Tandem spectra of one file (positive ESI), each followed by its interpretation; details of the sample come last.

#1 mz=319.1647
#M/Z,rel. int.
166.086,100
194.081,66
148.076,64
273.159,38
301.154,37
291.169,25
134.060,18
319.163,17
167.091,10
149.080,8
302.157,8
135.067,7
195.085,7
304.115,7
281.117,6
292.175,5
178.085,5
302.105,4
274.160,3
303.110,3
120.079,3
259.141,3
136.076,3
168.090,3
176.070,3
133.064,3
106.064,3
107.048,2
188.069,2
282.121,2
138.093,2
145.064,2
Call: Main product ions: 194.081 C10H12NO3+, 166.086 C9H12NO2+. Likely formula C17H22N2O4 ([M+H]+, ion C17H23N2O4+). Estimated probability 0.95. RT 150 s.

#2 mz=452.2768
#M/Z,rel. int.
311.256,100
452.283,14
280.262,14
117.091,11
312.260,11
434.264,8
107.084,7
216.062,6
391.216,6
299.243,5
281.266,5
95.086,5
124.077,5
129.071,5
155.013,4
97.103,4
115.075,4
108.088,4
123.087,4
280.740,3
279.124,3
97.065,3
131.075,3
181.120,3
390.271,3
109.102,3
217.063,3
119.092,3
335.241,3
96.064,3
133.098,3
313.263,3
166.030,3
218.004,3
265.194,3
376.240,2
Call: Assigned ions: 129.071 C10H9+, 117.091 C6H13O2+, 95.086 C7H11+. Lipid: LPE 16:1 (C21H42NO7P, [M+H]+). RT 229 s.

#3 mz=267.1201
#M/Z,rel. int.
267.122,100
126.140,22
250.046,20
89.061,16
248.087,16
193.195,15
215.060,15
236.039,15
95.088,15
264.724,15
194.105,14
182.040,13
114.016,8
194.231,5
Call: No confident match or formula. RT 128 s.

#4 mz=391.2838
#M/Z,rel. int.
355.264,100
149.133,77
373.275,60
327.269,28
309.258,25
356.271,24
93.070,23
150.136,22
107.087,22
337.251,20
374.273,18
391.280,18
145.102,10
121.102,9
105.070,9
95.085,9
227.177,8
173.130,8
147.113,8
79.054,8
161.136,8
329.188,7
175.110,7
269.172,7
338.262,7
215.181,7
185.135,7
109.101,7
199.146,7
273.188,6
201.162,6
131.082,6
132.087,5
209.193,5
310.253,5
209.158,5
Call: Fragment formulas: 355.264 C24H35O2+, 149.133 C11H17+. Likely formula C24H38O4 ([M+H]+, ion C24H39O4+). Likely class: Steroids and steroid derivatives. Estimated probability 0.94. RT 207 s.
Candidates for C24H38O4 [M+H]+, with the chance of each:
  12-Ketolithocholic acid, CC(CCC(=O)O)C1CCC2C3CCC4CC(O)CCC4(C)C3CC(=O)C12C: 20%
  3beta-Hydroxy-11-oxo-5beta-cholan-24-oic Acid, CC(CCC(=O)O)C1CCC2C3CCC4CC(O)CCC4(C)C3C(=O)CC12C: 6%
  3a,7k-chenodeoxy-cholic-acid, CC(CCC(=O)O)C1CCC2C3C(=O)CC4CC(O)CCC4(C)C3CCC12C: 6%
  7beta-Hydroxy-12-oxo-5beta-cholan-24-oic Acid, CC(CCC(=O)O)C1CCC2C3C(O)CC4CCCCC4(C)C3CC(=O)C12C: 3%
  not listed: 65%

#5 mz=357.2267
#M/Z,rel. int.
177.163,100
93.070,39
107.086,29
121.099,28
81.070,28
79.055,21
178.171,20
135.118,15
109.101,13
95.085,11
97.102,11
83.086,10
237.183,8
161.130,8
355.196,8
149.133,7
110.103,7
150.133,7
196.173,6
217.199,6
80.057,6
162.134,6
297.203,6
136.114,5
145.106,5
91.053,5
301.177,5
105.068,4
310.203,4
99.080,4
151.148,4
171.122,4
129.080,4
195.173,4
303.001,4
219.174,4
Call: Assigned ions: 177.163 C13H21+, 109.101 C8H13+, 107.086 C8H11+, 95.085 C7H11+, 93.070 C7H9+, 81.070 C6H9+. Likely formula C19H32O6 ([M+H]+, ion C19H33O6+). Estimated probability 0.94. RT 228 s.

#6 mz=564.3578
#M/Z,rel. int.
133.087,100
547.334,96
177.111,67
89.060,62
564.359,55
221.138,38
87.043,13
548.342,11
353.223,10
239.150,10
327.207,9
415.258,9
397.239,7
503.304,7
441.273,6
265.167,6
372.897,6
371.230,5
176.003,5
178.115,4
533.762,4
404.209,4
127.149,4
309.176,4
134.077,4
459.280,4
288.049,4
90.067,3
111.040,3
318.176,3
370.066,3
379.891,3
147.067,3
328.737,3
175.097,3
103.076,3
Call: Main product ions: 547.334 C24H51O13+, 177.111 C8H17O4+, 133.087 C6H13O3+. Tentative: dodecaethylene glycol (C24H50O13, [M+NH4]+), OCCOCCOCCOCCOCCOCCOCCOCCOCCOCCOCCOCCO, or a close isomer. (Organooxygen compounds). RT 62 s.

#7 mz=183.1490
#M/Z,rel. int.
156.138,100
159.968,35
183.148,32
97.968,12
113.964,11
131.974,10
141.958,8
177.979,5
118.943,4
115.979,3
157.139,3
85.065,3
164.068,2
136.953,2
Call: Likely formula C10H18N2O ([M+H]+, ion C10H19N2O+). Estimated probability 0.91. RT 70 s.

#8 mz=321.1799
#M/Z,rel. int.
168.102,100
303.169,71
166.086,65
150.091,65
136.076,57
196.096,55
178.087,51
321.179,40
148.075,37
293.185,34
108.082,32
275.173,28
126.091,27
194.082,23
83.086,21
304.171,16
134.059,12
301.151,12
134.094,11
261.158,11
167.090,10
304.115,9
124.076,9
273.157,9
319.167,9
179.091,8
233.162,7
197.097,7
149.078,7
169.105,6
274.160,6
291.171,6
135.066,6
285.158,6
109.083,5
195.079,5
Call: Peaks explained: 303.169 C17H23N2O3+, 178.087 C10H12NO2+, 168.102 C9H14NO2+, 166.086 C9H12NO2+, 150.091 C9H12NO+, 136.076 C8H10NO+. Likely formula C17H24N2O4 ([M+H]+, ion C17H25N2O4+). Estimated probability 0.96. RT 153 s.

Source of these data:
Sample origin: Homo sapiens
Acquired on: maXis
This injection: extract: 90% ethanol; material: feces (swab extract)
Project: AMG 500 09202016
MassIVE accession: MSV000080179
